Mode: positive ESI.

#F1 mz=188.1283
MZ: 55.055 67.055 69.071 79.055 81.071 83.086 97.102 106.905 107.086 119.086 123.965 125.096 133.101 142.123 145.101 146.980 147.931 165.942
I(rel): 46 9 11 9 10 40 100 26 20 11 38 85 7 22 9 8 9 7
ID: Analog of Azelaic acid (O=C(O)CCCCCCCC(=O)O); mass difference -0.9840, +HN -O. Likely C9H17NO3, observed as [M+H]+. The formula is firmer than the structure. RT = 12.0 min.
Fragment ions: m/z 55.055 C4H7+; m/z 67.055 C5H7+; m/z 69.071 C5H9+; m/z 79.055 C6H7+; m/z 81.071 C6H9+; m/z 83.086 C6H11+; m/z 97.102 C7H13+; m/z 107.086 C8H11+; m/z 125.096 C8H13O+; m/z 142.123 C8H16NO+

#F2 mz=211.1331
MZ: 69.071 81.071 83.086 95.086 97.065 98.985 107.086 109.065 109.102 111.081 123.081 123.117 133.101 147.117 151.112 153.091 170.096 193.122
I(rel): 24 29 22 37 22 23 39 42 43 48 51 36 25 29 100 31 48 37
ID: C12H19O3+; most likely C12H18O3 as [M+H]+. No structure assigned. RT = 12.1 min.
Fragment ions: m/z 69.071 C5H9+; m/z 81.071 C6H9+; m/z 83.086 C6H11+; m/z 95.086 C7H11+; m/z 97.065 C6H9O+; m/z 107.086 C8H11+; m/z 109.065 C7H9O+; m/z 109.102 C8H13+; m/z 111.081 C7H11O+; m/z 123.117 C9H15+; m/z 147.117 C11H15+; m/z 151.112 C10H15O+; m/z 153.091 C9H13O2+; m/z 193.122 C12H17O2+

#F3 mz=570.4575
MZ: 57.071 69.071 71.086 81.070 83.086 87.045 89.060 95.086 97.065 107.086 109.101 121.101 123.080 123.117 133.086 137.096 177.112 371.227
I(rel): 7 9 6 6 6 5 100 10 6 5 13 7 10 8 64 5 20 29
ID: C29H64NO9+; most likely C29H60O9 as [M+NH4]+. No structure assigned. Class: Organooxygen compounds. RT = 12.0 min.
Ranked candidates for C29H60O9 [M+NH4]+: CCCCCCCCCCCCCOCCOCCOCCOCCOCCOCCOCCOCCO, p=0.30; CC(C)CCCCCCCCCCOCCOCCOCCOCCOCCOCCOCCOCCO, p=0.07; something else, p=0.63
Fragment ions: m/z 57.071 C4H9+; m/z 69.071 C5H9+; m/z 71.086 C5H11+; m/z 81.070 C6H9+; m/z 83.086 C6H11+; m/z 87.045 C4H7O2+; m/z 89.060 C4H9O2+; m/z 95.086 C7H11+; m/z 97.065 C6H9O+; m/z 107.086 C8H11+; m/z 109.101 C8H13+; m/z 123.117 C9H15+; m/z 177.112 C8H17O4+; m/z 371.227 C16H35O9+

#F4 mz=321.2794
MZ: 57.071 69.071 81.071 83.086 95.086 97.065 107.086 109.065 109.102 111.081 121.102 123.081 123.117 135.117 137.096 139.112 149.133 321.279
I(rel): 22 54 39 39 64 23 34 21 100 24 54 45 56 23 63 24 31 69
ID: Ion formula C21H37O2+; adduct and structure open. RT = 11.9 min.
Fragment ions: m/z 57.071 C4H9+; m/z 69.071 C5H9+; m/z 81.071 C6H9+; m/z 83.086 C6H11+; m/z 95.086 C7H11+; m/z 97.065 C6H9O+; m/z 107.086 C8H11+; m/z 109.065 C7H9O+; m/z 109.102 C8H13+; m/z 111.081 C7H11O+; m/z 123.117 C9H15+; m/z 135.117 C10H15+; m/z 139.112 C9H15O+; m/z 149.133 C11H17+; m/z 321.279 precursor

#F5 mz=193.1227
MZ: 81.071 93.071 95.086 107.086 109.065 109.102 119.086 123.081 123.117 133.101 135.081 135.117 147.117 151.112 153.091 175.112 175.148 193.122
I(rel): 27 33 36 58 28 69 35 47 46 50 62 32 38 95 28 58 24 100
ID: Ion formula C12H17O2+; adduct and structure open. RT = 11.9 min.
Fragment ions: m/z 81.071 C6H9+; m/z 93.071 C7H9+; m/z 95.086 C7H11+; m/z 107.086 C8H11+; m/z 109.065 C7H9O+; m/z 109.102 C8H13+; m/z 119.086 C9H11+; m/z 123.117 C9H15+; m/z 135.081 C9H11O+; m/z 135.117 C10H15+; m/z 147.117 C11H15+; m/z 151.112 C10H15O+; m/z 153.091 C9H13O2+; m/z 175.112 C12H15O+; m/z 193.122 precursor

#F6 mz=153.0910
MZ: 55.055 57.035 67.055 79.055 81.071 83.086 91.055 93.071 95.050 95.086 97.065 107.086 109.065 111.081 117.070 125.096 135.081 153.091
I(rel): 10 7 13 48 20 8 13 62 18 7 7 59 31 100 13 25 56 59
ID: Ion formula C9H13O2+; adduct and structure open. RT = 11.9 min.
Fragment ions: m/z 55.055 C4H7+; m/z 57.035 C3H5O+; m/z 67.055 C5H7+; m/z 79.055 C6H7+; m/z 81.071 C6H9+; m/z 83.086 C6H11+; m/z 91.055 C7H7+; m/z 93.071 C7H9+; m/z 95.050 C6H7O+; m/z 95.086 C7H11+; m/z 97.065 C6H9O+; m/z 107.086 C8H11+; m/z 109.065 C7H9O+; m/z 111.081 C7H11O+; m/z 117.070 C9H9+; m/z 125.096 C8H13O+; m/z 135.081 C9H11O+; m/z 153.091 precursor

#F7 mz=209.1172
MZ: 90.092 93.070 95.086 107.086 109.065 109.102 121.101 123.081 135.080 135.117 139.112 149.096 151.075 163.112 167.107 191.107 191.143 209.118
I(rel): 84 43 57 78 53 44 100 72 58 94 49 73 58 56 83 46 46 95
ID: Ion formula C12H17O3+; adduct and structure open. RT = 11.9 min.
Fragment ions: m/z 93.070 C7H9+; m/z 95.086 C7H11+; m/z 107.086 C8H11+; m/z 109.065 C7H9O+; m/z 109.102 C8H13+; m/z 135.080 C9H11O+; m/z 135.117 C10H15+; m/z 139.112 C9H15O+; m/z 149.096 C10H13O+; m/z 151.075 C9H11O2+; m/z 163.112 C11H15O+; m/z 167.107 C10H15O2+; m/z 191.107 C12H15O2+; m/z 209.118 precursor

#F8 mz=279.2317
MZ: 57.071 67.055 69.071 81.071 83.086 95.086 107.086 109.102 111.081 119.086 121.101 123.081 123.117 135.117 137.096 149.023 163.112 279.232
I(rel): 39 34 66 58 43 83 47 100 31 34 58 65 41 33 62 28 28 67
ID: Ion formula C18H31O2+; adduct and structure open. Possibly formed in the source. RT = 11.8 min.
Fragment ions: m/z 57.071 C4H9+; m/z 67.055 C5H7+; m/z 69.071 C5H9+; m/z 81.071 C6H9+; m/z 83.086 C6H11+; m/z 95.086 C7H11+; m/z 107.086 C8H11+; m/z 109.102 C8H13+; m/z 111.081 C7H11O+; m/z 119.086 C9H11+; m/z 123.117 C9H15+; m/z 135.117 C10H15+; m/z 163.112 C11H15O+; m/z 279.232 precursor

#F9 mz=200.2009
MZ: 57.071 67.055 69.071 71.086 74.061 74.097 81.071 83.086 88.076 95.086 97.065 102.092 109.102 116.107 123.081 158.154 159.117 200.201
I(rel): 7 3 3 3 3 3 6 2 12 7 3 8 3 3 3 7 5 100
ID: C12H26NO+; most likely C12H25NO as [M+H]+. No structure assigned. RT = 11.8 min.
Ranked candidates for C12H25NO [M+H]+: Dodecanamide, CCCCCCCCCCCC(N)=O, p=0.18; something else, p=0.82
Fragment ions: m/z 57.071 C4H9+; m/z 67.055 C5H7+; m/z 69.071 C5H9+; m/z 71.086 C5H11+; m/z 74.061 C3H8NO+; m/z 74.097 C4H12N+; m/z 81.071 C6H9+; m/z 83.086 C6H11+; m/z 88.076 C4H10NO+; m/z 95.086 C7H11+; m/z 97.065 C6H9O+; m/z 102.092 C5H12NO+; m/z 109.102 C8H13+; m/z 116.107 C6H14NO+; m/z 158.154 C9H20NO+; m/z 200.201 precursor

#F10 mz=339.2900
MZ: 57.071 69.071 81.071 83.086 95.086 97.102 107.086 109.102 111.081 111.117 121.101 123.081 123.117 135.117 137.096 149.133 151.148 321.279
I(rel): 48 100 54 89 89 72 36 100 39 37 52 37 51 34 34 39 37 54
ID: Ion formula C21H39O3+; adduct and structure open. RT = 12.1 min.
Fragment ions: m/z 57.071 C4H9+; m/z 69.071 C5H9+; m/z 81.071 C6H9+; m/z 83.086 C6H11+; m/z 95.086 C7H11+; m/z 97.102 C7H13+; m/z 107.086 C8H11+; m/z 109.102 C8H13+; m/z 111.081 C7H11O+; m/z 111.117 C8H15+; m/z 123.117 C9H15+; m/z 135.117 C10H15+; m/z 149.133 C11H17+; m/z 151.148 C11H19+; m/z 321.279 C21H37O2+

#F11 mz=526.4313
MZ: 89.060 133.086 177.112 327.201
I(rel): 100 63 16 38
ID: C27H60NO8+; most likely C27H56O8 as [M+NH4]+. No structure assigned. Class: Organooxygen compounds. RT = 11.8 min.
Ranked candidates for C27H56O8 [M+NH4]+: CCCCCCCCCCCCCOCCOCCOCCOCCOCCOCCOCCO, p=0.19; CCCCCCCCCCCC(C)OCCOCCOCCOCCOCCOCCOCCO (in silico), p=0.10; something else, p=0.71
Fragment ions: m/z 327.201 C14H31O8+

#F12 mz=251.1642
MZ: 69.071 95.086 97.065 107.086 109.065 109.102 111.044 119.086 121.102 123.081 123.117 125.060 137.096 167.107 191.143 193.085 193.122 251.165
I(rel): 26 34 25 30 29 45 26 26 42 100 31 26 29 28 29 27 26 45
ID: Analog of Nootkatone (C=C(C)C1CCC2=CC(=O)CC(C)C2(C)C1); mass difference +31.9898, +O2. Likely C15H22O3, observed as [M+H]+. Treat the relationship as a lead only. RT = 12.0 min.
Fragment ions: m/z 69.071 C5H9+; m/z 95.086 C7H11+; m/z 97.065 C6H9O+; m/z 107.086 C8H11+; m/z 109.065 C7H9O+; m/z 109.102 C8H13+; m/z 111.044 C6H7O2+; m/z 119.086 C9H11+; m/z 123.117 C9H15+; m/z 125.060 C7H9O2+; m/z 167.107 C10H15O2+; m/z 193.122 C12H17O2+; m/z 251.165 precursor

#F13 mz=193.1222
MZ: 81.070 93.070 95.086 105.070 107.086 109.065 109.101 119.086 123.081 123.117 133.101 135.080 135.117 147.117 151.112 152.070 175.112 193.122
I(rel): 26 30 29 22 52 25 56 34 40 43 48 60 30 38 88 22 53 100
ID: Ion formula C12H17O2+; adduct and structure open. RT = 12.1 min.
Fragment ions: m/z 81.070 C6H9+; m/z 93.070 C7H9+; m/z 95.086 C7H11+; m/z 105.070 C8H9+; m/z 107.086 C8H11+; m/z 109.065 C7H9O+; m/z 109.101 C8H13+; m/z 119.086 C9H11+; m/z 123.117 C9H15+; m/z 135.080 C9H11O+; m/z 135.117 C10H15+; m/z 147.117 C11H15+; m/z 151.112 C10H15O+; m/z 175.112 C12H15O+; m/z 193.122 precursor

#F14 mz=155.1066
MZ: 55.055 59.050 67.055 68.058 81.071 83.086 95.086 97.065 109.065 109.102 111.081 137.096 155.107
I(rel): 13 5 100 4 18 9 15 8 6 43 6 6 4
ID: Ion formula C9H15O2+; adduct and structure open. RT = 12.1 min.
Fragment ions: m/z 55.055 C4H7+; m/z 59.050 C3H7O+; m/z 67.055 C5H7+; m/z 81.071 C6H9+; m/z 83.086 C6H11+; m/z 95.086 C7H11+; m/z 97.065 C6H9O+; m/z 109.065 C7H9O+; m/z 109.102 C8H13+; m/z 111.081 C7H11O+; m/z 155.107 precursor

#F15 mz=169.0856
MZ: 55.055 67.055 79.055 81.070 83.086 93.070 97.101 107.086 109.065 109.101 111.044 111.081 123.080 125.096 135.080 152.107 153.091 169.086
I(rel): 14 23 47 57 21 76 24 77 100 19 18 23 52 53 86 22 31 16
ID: Ion formula C9H13O3+; adduct and structure open. RT = 12.0 min.
Fragment ions: m/z 55.055 C4H7+; m/z 67.055 C5H7+; m/z 79.055 C6H7+; m/z 81.070 C6H9+; m/z 83.086 C6H11+; m/z 93.070 C7H9+; m/z 97.101 C7H13+; m/z 107.086 C8H11+; m/z 109.065 C7H9O+; m/z 111.044 C6H7O2+; m/z 111.081 C7H11O+; m/z 125.096 C8H13O+; m/z 169.086 precursor

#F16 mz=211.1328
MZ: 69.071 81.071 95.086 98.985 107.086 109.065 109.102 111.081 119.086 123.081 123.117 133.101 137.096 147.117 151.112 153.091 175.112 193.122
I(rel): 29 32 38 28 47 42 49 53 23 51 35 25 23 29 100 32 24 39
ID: C12H19O3+; most likely C12H18O3 as [M+H]+. No structure assigned. RT = 11.9 min.
Fragment ions: m/z 69.071 C5H9+; m/z 81.071 C6H9+; m/z 95.086 C7H11+; m/z 107.086 C8H11+; m/z 109.065 C7H9O+; m/z 109.102 C8H13+; m/z 111.081 C7H11O+; m/z 119.086 C9H11+; m/z 123.117 C9H15+; m/z 147.117 C11H15+; m/z 151.112 C10H15O+; m/z 153.091 C9H13O2+; m/z 175.112 C12H15O+; m/z 193.122 C12H17O2+

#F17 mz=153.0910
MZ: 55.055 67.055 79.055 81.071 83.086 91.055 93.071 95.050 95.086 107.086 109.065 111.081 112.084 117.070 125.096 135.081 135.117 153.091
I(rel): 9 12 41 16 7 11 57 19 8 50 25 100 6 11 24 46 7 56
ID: Ion formula C9H13O2+; adduct and structure open. RT = 12.1 min.
Fragment ions: m/z 55.055 C4H7+; m/z 67.055 C5H7+; m/z 79.055 C6H7+; m/z 81.071 C6H9+; m/z 83.086 C6H11+; m/z 91.055 C7H7+; m/z 93.071 C7H9+; m/z 95.050 C6H7O+; m/z 95.086 C7H11+; m/z 107.086 C8H11+; m/z 109.065 C7H9O+; m/z 111.081 C7H11O+; m/z 117.070 C9H9+; m/z 125.096 C8H13O+; m/z 135.081 C9H11O+; m/z 153.091 precursor

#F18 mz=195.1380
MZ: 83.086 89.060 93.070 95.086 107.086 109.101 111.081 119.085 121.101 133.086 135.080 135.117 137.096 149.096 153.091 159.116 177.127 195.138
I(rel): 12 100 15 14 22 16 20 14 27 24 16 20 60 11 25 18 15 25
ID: Ion formula C12H19O2+; adduct and structure open. RT = 12.0 min.
Fragment ions: m/z 83.086 C6H11+; m/z 93.070 C7H9+; m/z 95.086 C7H11+; m/z 107.086 C8H11+; m/z 109.101 C8H13+; m/z 111.081 C7H11O+; m/z 119.085 C9H11+; m/z 135.080 C9H11O+; m/z 135.117 C10H15+; m/z 149.096 C10H13O+; m/z 153.091 C9H13O2+; m/z 159.116 C12H15+; m/z 177.127 C12H17O+; m/z 195.138 precursor

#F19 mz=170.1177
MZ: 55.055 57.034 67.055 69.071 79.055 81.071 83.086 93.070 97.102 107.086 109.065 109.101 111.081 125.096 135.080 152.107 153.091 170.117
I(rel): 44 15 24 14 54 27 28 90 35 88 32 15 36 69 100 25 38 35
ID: Ion formula C9H16NO2+; adduct and structure open. RT = 11.9 min.
Fragment ions: m/z 55.055 C4H7+; m/z 57.034 C3H5O+; m/z 67.055 C5H7+; m/z 69.071 C5H9+; m/z 79.055 C6H7+; m/z 81.071 C6H9+; m/z 83.086 C6H11+; m/z 93.070 C7H9+; m/z 97.102 C7H13+; m/z 107.086 C8H11+; m/z 109.065 C7H9O+; m/z 109.101 C8H13+; m/z 111.081 C7H11O+; m/z 125.096 C8H13O+; m/z 135.080 C9H11O+; m/z 152.107 C9H14NO+; m/z 153.091 C9H13O2+; m/z 170.117 precursor

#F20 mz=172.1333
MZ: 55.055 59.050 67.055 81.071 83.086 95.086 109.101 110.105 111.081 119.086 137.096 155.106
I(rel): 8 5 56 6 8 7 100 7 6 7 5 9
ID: Ion formula C9H18NO2+; adduct and structure open. RT = 11.9 min.
Fragment ions: m/z 55.055 C4H7+; m/z 59.050 C3H7O+; m/z 67.055 C5H7+; m/z 81.071 C6H9+; m/z 83.086 C6H11+; m/z 95.086 C7H11+; m/z 109.101 C8H13+; m/z 111.081 C7H11O+; m/z 119.086 C9H11+; m/z 155.106 C9H15O2+

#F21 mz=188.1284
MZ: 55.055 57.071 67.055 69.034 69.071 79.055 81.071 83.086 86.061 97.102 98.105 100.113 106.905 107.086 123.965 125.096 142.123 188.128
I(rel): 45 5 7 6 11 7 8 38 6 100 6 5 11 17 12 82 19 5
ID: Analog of Azelaic acid (O=C(O)CCCCCCCC(=O)O); mass difference -0.9840, +HN -O. Likely C9H17NO3, observed as [M+H]+. Suggests O replaced by NH (such as acid to amide). The link is tentative. RT = 11.8 min.
Fragment ions: m/z 55.055 C4H7+; m/z 67.055 C5H7+; m/z 69.034 C4H5O+; m/z 69.071 C5H9+; m/z 79.055 C6H7+; m/z 81.071 C6H9+; m/z 83.086 C6H11+; m/z 86.061 C4H8NO+; m/z 97.102 C7H13+; m/z 100.113 C6H14N+; m/z 107.086 C8H11+; m/z 125.096 C8H13O+; m/z 142.123 C8H16NO+; m/z 188.128 precursor

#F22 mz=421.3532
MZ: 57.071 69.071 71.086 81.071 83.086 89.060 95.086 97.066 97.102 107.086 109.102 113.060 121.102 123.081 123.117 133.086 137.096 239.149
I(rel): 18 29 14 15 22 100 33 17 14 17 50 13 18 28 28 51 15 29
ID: Ion formula C23H49O6+; adduct and structure open. This ion alone may not settle the call. RT = 11.8 min.
Fragment ions: m/z 57.071 C4H9+; m/z 69.071 C5H9+; m/z 71.086 C5H11+; m/z 81.071 C6H9+; m/z 83.086 C6H11+; m/z 95.086 C7H11+; m/z 97.066 C6H9O+; m/z 97.102 C7H13+; m/z 107.086 C8H11+; m/z 109.102 C8H13+; m/z 113.060 C6H9O2+; m/z 123.117 C9H15+; m/z 239.149 C10H23O6+

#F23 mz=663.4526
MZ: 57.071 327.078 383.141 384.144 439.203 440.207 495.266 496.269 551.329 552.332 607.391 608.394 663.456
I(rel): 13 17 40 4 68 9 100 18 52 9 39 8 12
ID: C42H63O4P, seen as [M+H]+. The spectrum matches Tris(2,4-di-tert-butylphenyl)phosphate, CC(C)(C)c1ccc(OP(=O)(Oc2ccc(C(C)(C)C)cc2C(C)(C)C)Oc2ccc(C(C)(C)C)cc2C(C)(C)C)c(C(C)(C)C)c1 (MSI level 2). Class: Organic acids and derivatives / Organic phosphoric acids and derivatives. RT = 11.9 min.
Fragment ions: m/z 327.078 C18H16O4P+; m/z 383.141 C22H24O4P+; m/z 439.203 C26H32O4P+; m/z 495.266 C30H40O4P+; m/z 551.329 C34H48O4P+; m/z 607.391 C38H56O4P+; m/z 663.456 precursor

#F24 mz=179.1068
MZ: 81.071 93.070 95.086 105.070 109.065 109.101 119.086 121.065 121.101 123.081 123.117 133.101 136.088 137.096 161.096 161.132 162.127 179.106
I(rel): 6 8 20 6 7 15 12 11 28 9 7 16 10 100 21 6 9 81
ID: Ion formula C11H15O2+; adduct and structure open. Class: Organooxygen compounds. RT = 11.9 min.
Fragment ions: m/z 81.071 C6H9+; m/z 93.070 C7H9+; m/z 95.086 C7H11+; m/z 105.070 C8H9+; m/z 109.065 C7H9O+; m/z 109.101 C8H13+; m/z 119.086 C9H11+; m/z 121.065 C8H9O+; m/z 123.117 C9H15+; m/z 161.096 C11H13O+; m/z 179.106 precursor

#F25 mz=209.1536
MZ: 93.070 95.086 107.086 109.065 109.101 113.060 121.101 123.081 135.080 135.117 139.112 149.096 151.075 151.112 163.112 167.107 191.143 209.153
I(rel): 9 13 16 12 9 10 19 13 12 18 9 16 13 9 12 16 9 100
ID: Ion formula C13H21O2+; adduct and structure open. RT = 11.8 min.
Fragment ions: m/z 93.070 C7H9+; m/z 95.086 C7H11+; m/z 107.086 C8H11+; m/z 109.065 C7H9O+; m/z 109.101 C8H13+; m/z 113.060 C6H9O2+; m/z 135.080 C9H11O+; m/z 135.117 C10H15+; m/z 139.112 C9H15O+; m/z 149.096 C10H13O+; m/z 151.075 C9H11O2+; m/z 151.112 C10H15O+; m/z 163.112 C11H15O+; m/z 167.107 C10H15O2+; m/z 191.143 C13H19O+; m/z 209.153 precursor

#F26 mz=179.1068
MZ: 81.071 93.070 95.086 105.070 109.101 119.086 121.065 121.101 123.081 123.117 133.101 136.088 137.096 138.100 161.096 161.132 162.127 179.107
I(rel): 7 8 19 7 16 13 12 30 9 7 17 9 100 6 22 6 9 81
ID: Ion formula C11H15O2+; adduct and structure open. RT = 11.8 min.
Fragment ions: m/z 81.071 C6H9+; m/z 93.070 C7H9+; m/z 95.086 C7H11+; m/z 105.070 C8H9+; m/z 109.101 C8H13+; m/z 119.086 C9H11+; m/z 121.065 C8H9O+; m/z 123.117 C9H15+; m/z 161.096 C11H13O+; m/z 179.107 precursor

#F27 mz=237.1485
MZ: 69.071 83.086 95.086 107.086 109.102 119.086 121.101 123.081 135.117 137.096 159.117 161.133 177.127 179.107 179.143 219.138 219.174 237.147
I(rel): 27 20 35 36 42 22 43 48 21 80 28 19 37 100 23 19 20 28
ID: C14H21O3+; most likely C14H20O3 as [M+H]+. No structure assigned. RT = 12.1 min.
Ranked candidates for C14H20O3 [M+H]+: CC(=O)C=C(C)C12OOC(C=C1C)CC2(C)C, p=0.14; something else, p=0.86
Fragment ions: m/z 69.071 C5H9+; m/z 83.086 C6H11+; m/z 95.086 C7H11+; m/z 107.086 C8H11+; m/z 109.102 C8H13+; m/z 119.086 C9H11+; m/z 135.117 C10H15+; m/z 159.117 C12H15+; m/z 161.133 C12H17+; m/z 177.127 C12H17O+; m/z 179.107 C11H15O2+; m/z 179.143 C12H19O+; m/z 219.138 C14H19O2+; m/z 237.147 precursor

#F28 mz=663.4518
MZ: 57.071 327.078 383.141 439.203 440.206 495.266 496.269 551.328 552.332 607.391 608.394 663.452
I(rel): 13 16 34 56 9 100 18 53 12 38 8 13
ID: Level 2: Tris(2,4-di-tert-butylphenyl)phosphate | C42H63O4P | [M+H]+ | CC(C)(C)c1ccc(OP(=O)(Oc2ccc(C(C)(C)C)cc2C(C)(C)C)Oc2ccc(C(C)(C)C)cc2C(C)(C)C)c(C(C)(C)C)c1. RT = 12.0 min.
Fragment ions: m/z 327.078 C18H16O4P+; m/z 383.141 C22H24O4P+; m/z 439.203 C26H32O4P+; m/z 495.266 C30H40O4P+; m/z 551.328 C34H48O4P+; m/z 607.391 C38H56O4P+; m/z 663.452 precursor

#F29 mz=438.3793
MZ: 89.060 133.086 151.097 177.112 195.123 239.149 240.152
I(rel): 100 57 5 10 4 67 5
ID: C23H52NO6+; most likely C23H48O6 as [M+NH4]+. No structure assigned. Class: Organooxygen compounds. RT = 11.8 min.
Ranked candidates for C23H48O6 [M+NH4]+: 2-[2-[2-[2-(2-tridecoxyethoxy)ethoxy]ethoxy]ethoxy]ethanol, CCCCCCCCCCCCCOCCOCCOCCOCCOCCO, p=0.22; CCCCCCCCCCCC(C)OCCOCCOCCOCCOCCO (in silico), p=0.05; something else, p=0.73
Fragment ions: m/z 151.097 C6H15O4+; m/z 195.123 C8H19O5+; m/z 239.149 C10H23O6+

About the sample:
Listed for the study as a whole: Synechococcus, environmental samples
Mass spectrometer: Q Exactive
Sample: method: Pos mode, MS2
Dataset: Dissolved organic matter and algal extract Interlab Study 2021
Tags: Marine water, Phytoplankton
Repository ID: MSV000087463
